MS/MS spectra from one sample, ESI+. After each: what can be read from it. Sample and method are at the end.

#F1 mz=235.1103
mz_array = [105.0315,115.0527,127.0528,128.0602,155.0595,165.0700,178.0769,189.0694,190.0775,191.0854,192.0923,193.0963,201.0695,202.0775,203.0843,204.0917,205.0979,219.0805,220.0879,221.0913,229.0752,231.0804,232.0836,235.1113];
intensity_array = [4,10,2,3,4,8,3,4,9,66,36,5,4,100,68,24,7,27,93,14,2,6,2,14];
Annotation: Fragment formulas: 219.0805 C16H11O+, 203.0843 C16H11+, 191.0854 C15H11+. The ion is C17H15O+. It comes off at 560 s.

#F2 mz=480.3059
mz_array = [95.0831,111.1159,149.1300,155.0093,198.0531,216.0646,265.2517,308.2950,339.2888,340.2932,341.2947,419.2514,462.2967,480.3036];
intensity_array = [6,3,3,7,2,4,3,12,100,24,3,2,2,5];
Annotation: Peaks explained: 339.2888 C21H39O3+, 308.2950 C20H38NO+. Lipid: LPE 18:1 (C23H46NO7P, [M+H]+). The chain is known only by its carbons and double bonds. It comes off at 638 s.

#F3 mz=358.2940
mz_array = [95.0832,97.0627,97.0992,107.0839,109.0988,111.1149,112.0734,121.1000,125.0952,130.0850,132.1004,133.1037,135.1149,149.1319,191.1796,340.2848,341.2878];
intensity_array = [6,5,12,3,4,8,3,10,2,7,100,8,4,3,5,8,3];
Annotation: Fragment formulas: 340.2848 C20H38NO3+, 132.1004 C6H14NO2+, 121.1000 C9H13+, 97.0992 C7H13+. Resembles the [M+H]+ spectrum of 3-hydroxytetradecanoyl glycine (CCCCCCCCCCCC(O)CC(=O)NCC(=O)O, m/z 302.2326); the precursor differs by +C4H8. Likely C20H39NO4, observed as [M+H]+. Probably C4H8 more (longer chain); the site is not known. Treat the relationship as a lead only. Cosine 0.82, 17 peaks. It comes off at 641 s.

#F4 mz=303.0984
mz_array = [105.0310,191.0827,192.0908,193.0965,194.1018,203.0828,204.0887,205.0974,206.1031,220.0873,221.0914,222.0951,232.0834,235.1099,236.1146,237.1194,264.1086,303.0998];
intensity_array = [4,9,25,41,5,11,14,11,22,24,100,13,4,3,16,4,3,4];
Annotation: The ion is C18H16NaO3+. This ion alone may not settle the call. It comes off at 564 s.

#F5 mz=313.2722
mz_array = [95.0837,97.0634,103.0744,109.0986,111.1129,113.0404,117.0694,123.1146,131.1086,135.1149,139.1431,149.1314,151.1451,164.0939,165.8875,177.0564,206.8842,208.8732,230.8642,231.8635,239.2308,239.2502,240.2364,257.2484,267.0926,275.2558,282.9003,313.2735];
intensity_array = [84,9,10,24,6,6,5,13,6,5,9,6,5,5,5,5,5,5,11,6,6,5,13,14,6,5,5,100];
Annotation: Main product ions: 149.1314 C11H17+, 123.1146 C9H15+, 109.0986 C8H13+, 103.0744 C5H11O2+, 97.0634 C6H9O+, 95.0837 C7H11+. The ion is C19H37O3+. It comes off at 758 s.

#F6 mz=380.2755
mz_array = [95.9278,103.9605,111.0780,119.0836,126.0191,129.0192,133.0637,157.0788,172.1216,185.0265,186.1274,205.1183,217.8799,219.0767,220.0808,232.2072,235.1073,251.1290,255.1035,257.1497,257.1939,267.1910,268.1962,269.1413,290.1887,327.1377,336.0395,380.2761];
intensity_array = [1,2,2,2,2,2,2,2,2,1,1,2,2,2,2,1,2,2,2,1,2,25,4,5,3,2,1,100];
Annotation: Ion C20H39NNaO4+, likely [M+Na]+ of C20H39NO4; structure open. Likely class: Carboxylic acids and derivatives. This ion alone may not settle the call. It comes off at 641 s.

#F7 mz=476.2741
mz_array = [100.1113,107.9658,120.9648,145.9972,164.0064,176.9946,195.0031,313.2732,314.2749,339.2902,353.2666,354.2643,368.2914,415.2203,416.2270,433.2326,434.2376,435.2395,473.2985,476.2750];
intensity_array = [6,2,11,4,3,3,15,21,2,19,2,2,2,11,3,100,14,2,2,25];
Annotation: C21H44NO7P, [M+Na]+: LPE 16:0 or an isomer (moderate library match). Class: lysophosphatidylethanolamine. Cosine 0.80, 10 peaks. It comes off at 623 s.

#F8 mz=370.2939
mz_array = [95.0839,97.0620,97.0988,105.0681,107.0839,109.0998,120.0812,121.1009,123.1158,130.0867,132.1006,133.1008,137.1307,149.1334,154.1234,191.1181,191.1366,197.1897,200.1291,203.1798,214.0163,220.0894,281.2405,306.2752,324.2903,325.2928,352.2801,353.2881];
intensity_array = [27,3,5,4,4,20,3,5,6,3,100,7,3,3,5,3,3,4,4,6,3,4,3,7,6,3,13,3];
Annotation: Main product ions: 132.1006 C6H14NO2+, 109.0998 C8H13+, 95.0839 C7H11+. Best ion formula, uncertain: C21H40NO4+. Likely class: Carboxylic acids and derivatives. It comes off at 644 s.

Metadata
Organism: Xenorhabdus
Acquired on: impact
Preparation in this study: Bacterial culture extracts analysed by UPLC-HRMS on a Bruker impact QTOF instrument.
Study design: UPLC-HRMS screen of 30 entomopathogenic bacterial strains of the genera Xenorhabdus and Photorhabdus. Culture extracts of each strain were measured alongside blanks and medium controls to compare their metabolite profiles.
Project: Xenorhabdus Photorhabdus GoetheUni
Keywords: Xenorhabdus, Photorhabus
